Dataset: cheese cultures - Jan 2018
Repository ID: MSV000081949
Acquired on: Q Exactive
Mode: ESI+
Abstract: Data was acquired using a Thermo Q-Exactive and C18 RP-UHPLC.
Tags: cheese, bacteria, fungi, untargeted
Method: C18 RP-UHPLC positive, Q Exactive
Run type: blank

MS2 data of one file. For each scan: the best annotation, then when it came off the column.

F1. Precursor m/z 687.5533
55.055;4(C4H7+) 57.070;27(C4H9+) 67.055;13(C5H7+) 68.994;3(CH2NaO2+) 69.070;23(C5H9+) 71.049;47(C4H7O+) 71.086;27(C5H11+) 81.070;22(C6H9+) 83.086;26(C6H11+) 85.101;18(C6H13+) 93.070;5(C7H9+) 95.085;43(C7H11+) 97.101;15(C7H13+) 99.080;5(C6H11O+) 109.101;22(C8H13+) 111.117;4(C8H15+) 121.101;14(C9H13+) 123.117;7(C9H15+) 135.116;6(C10H15+) 137.132;3(C10H17+) 316.142;3 383.316;29(C23H43O4+) 405.298;23 409.331;17 410.332;3 431.312;18(C25H44NaO4+) 531.513;3 577.517;6 599.496;6(C37H68NaO4+ (loss of C4H8O2)) 687.553;100(precursor)
ID: C41H76NaO6+; most likely C41H76O6 as [M+Na]+. No structure assigned. Elutes at 4.7 min.

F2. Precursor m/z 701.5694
55.055;7(C4H7+) 57.070;31(C4H9+) 67.054;21(C5H7+) 69.070;25(C5H9+) 71.049;29(C4H7O+) 71.086;33(C5H11+) 81.070;27(C6H9+) 83.085;26(C6H11+) 85.065;16(C5H9O+) 85.101;8(C6H13+) 89.041;3 93.070;4(C7H9+) 94.108;4 95.085;35(C7H11+) 97.101;19(C7H13+) 99.080;5(C6H11O+) 109.101;26(C8H13+) 111.117;8(C8H15+) 121.101;16(C9H13+) 123.116;8(C9H15+) 125.132;3(C9H17+) 135.117;7(C10H15+) 144.954;3 207.072;4 216.271;3 226.951;5 345.785;4 397.330;18 409.331;8 419.311;26(C24H44NaO4+) 423.347;13 431.313;7(C25H44NaO4+) 445.329;6(C26H46NaO4+) 591.530;5 618.974;4 701.569;100(precursor)
ID: Best ion formula, uncertain: C42H78NaO6+. Elutes at 5.1 min.

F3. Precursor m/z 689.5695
57.070;69(C4H9+) 67.054;23(C5H7+) 69.070;9(C5H9+) 71.086;46(C5H11+) 81.070;30(C6H9+) 83.086;10(C6H11+) 85.101;37(C6H13+) 95.085;76(C7H11+) 97.101;12(C7H13+) 109.101;35(C8H13+) 123.117;10(C9H15+) 183.175;8(C12H23O+) 333.249;7 411.347;21 433.328;8(C25H46NaO4+) 439.378;18 461.359;21(C27H50NaO4+) 489.391;8(C29H54NaO4+) 517.422;9(C31H58NaO4+) 686.467;6 689.568;100(precursor)
ID: Best ion formula, uncertain: C41H78NaO6+. Elutes at 5.3 min.

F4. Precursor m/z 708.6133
50.971;4 55.055;8(C4H7+) 57.070;31(C4H9+) 67.055;30(C5H7+) 69.070;32(C5H9+) 71.049;59(C4H7O+) 71.086;37(C5H11+) 79.054;9(C6H7+) 81.070;48(C6H9+) 83.086;34(C6H11+) 85.101;10(C6H13+) 93.070;6(C7H9+) 95.085;56(C7H11+) 97.101;25(C7H13+) 99.080;8(C6H11O+) 107.086;10(C8H11+) 109.101;37(C8H13+) 114.055;6 115.128;6 121.101;27(C9H13+) 135.117;15(C10H15+) 145.086;9(C7H13O3+) 325.398;6 407.314;55(C25H43O4+) 409.331;100(C25H45O4+) 410.336;8 411.345;68(C25H47O4+) 494.668;8 580.878;7 603.535;32(C39H71O4+)
ID: C43H82NO6+; most likely C43H78O6 as [M+NH4]+. No structure assigned. Elutes at 4.9 min.

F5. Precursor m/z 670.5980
55.055;6(C4H7+) 57.070;58(C4H9+) 67.054;17(C5H7+) 69.070;19(C5H9+) 71.049;10(C4H7O+) 71.086;100(C5H11+) 81.070;35(C6H9+) 83.086;21(C6H11+) 85.101;38(C6H13+) 95.085;49(C7H11+) 97.101;16(C7H13+) 99.080;51(C6H11O+) 109.101;28(C8H13+) 111.117;7(C8H15+) 123.117;16(C9H15+) 225.221;7(C15H29O+) 239.236;10(C16H31O+) 369.299;8(C22H41O4+) 383.315;26(C23H43O4+) 397.330;82(C24H45O4+) 398.335;9 411.346;61(C25H47O4+) 412.349;10 425.362;11(C26H49O4+) 523.470;6(C33H63O4+) 537.486;41(C34H65O4+) 538.489;6 565.515;6(C36H69O4+)
ID: Level 3: TG 37:0 | C40H76O6 | [M+NH4]+. Elutes at 4.8 min.

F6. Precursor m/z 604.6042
64.978;6 81.982;5 90.976;9 97.101;6(C7H13+) 236.237;100(C16H30N+) 250.253;12(C17H32N+) 254.250;7 264.269;84(C18H34N+) 282.276;6(C18H36NO+) 472.936;6
ID: [M+H-H2O]+ of Cer 40:1;O2, C40H79NO3 (rule-based lipid annotation). Elutes at 5.3 min.

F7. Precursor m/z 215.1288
72.017;4 74.097;6 133.076;6(C8H9N2+ (loss of C4H6N2)) 174.103;6(C10H12N3+ (loss of C2H3N)) 175.098;5(C9H11N4+ (loss of C3H4)) 198.103;8(C12H12N3+ (loss of NH3)) 215.129;100(precursor)
ID: The ion is C12H15N4+. Elutes at 5.6 min.

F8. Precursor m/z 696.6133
55.055;9(C4H7+) 57.070;39(C4H9+) 67.055;22(C5H7+) 69.070;26(C5H9+) 71.049;35(C4H7O+) 71.086;35(C5H11+) 81.070;38(C6H9+) 83.086;32(C6H11+) 85.065;16(C5H9O+) 85.101;17(C6H13+) 95.085;50(C7H11+) 97.101;30(C7H13+) 99.080;14(C6H11O+) 109.101;27(C8H13+) 111.117;10(C8H15+) 121.101;11(C9H13+) 123.117;12(C9H15+) 135.117;9(C10H15+) 137.133;5(C10H17+) 149.132;5(C11H17+) 265.252;10(C18H33O+) 383.315;6(C23H43O4+) 397.331;100(C24H45O4+) 398.333;14 409.330;43(C25H45O4+) 410.334;6 411.346;7(C25H47O4+) 423.346;21(C26H47O4+) 437.361;11(C27H49O4+) 563.504;7(C36H67O4+) 577.517;7(C37H69O4+) 591.536;17(C38H71O4+)
ID: [M+NH4]+ of TG 39:1, C42H78O6 (rule-based lipid annotation). Only the total of carbons and double bonds is known. Elutes at 5.0 min.

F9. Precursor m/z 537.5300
64.978;8 90.977;6 153.185;6 158.964;7 269.733;5 281.295;42(C18H37N2+) 282.278;100(C18H36NO+) 283.282;7 299.304;26(C18H39N2O+)
ID: C34H69N2O2+; most likely C34H68N2O2 as [M+H]+. No structure assigned. Elutes at 5.4 min.
Structure candidates for C34H68N2O2 [M+H]+, most likely first: N-[2-(hexadecanoylamino)ethyl]hexadecanamide, CCCCCCCCCCCCCCCC(=O)NCCNC(=O)CCCCCCCCCCCCCCC (0.42); other (0.58)

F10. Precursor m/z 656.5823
57.070;27(C4H9+) 67.054;8(C5H7+) 69.070;6(C5H9+) 71.049;25(C4H7O+) 71.086;27(C5H11+) 81.070;16(C6H9+) 83.086;13(C6H11+) 85.101;16(C6H13+) 95.085;26(C7H11+) 97.101;8(C7H13+) 109.101;14(C8H13+) 111.117;4(C8H15+) 123.117;9(C9H15+) 239.237;7(C16H31O+) 355.284;31(C21H39O4+) 383.315;100(C23H43O4+) 384.318;13 411.346;12(C25H47O4+) 551.502;17(C35H67O4+)
ID: C39H78NO6+; most likely C39H74O6 as [M+NH4]+. No structure assigned. Elutes at 4.6 min.

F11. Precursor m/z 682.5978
55.055;7(C4H7+) 57.070;26(C4H9+) 67.055;16(C5H7+) 69.070;18(C5H9+) 71.049;46(C4H7O+) 71.086;27(C5H11+) 81.070;25(C6H9+) 83.086;24(C6H11+) 85.101;14(C6H13+) 93.070;5(C7H9+) 95.085;32(C7H11+) 97.101;16(C7H13+) 99.080;5(C6H11O+) 109.101;24(C8H13+) 111.117;5(C8H15+) 121.101;12(C9H13+) 123.117;11(C9H15+) 135.117;10(C10H15+) 137.132;5(C10H17+) 145.086;7(C7H13O3+) 239.237;5(C16H31O+) 247.242;5(C18H31+) 265.253;6(C18H33O+) 313.273;4(C19H37O3+) 381.299;7(C23H41O4+) 383.315;100(C23H43O4+) 384.317;14 409.331;56(C25H45O4+) 410.336;9 411.346;6(C25H47O4+) 577.518;22(C37H69O4+)
ID: C41H80NO6+; most likely C41H76O6 as [M+NH4]+. No structure assigned. Class: Glycerolipids. Elutes at 4.7 min.

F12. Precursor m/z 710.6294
55.055;12(C4H7+) 57.070;70(C4H9+) 67.055;31(C5H7+) 69.070;34(C5H9+) 71.086;62(C5H11+) 79.054;8(C6H7+) 81.070;59(C6H9+) 83.086;26(C6H11+) 85.101;41(C6H13+) 93.070;5(C7H9+) 95.085;91(C7H11+) 97.101;21(C7H13+) 107.085;9(C8H11+) 109.101;47(C8H13+) 111.117;8(C8H15+) 121.101;19(C9H13+) 123.117;13(C9H15+) 127.112;10(C8H15O+) 135.116;15(C10H15+) 137.132;9(C10H17+) 149.132;10(C11H17+) 155.143;26(C10H19O+) 183.174;19(C12H23O+) 265.253;5(C18H33O+) 411.347;100(C25H47O4+) 412.351;11 437.363;9(C27H49O4+) 439.378;24(C27H51O4+) 465.393;31(C29H53O4+) 467.410;9(C29H55O4+) 493.425;48(C31H57O4+) 494.429;9 521.456;36(C33H61O4+) 522.458;8 549.489;8(C35H65O4+)
ID: [M+NH4]+ of TG 40:1, C43H80O6 (rule-based lipid annotation). Elutes at 5.4 min.
